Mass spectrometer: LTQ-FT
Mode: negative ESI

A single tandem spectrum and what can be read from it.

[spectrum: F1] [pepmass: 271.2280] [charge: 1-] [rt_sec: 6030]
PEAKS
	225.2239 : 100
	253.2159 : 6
Composition C16H31O3-; not identified further. Class: Fatty Acyls.
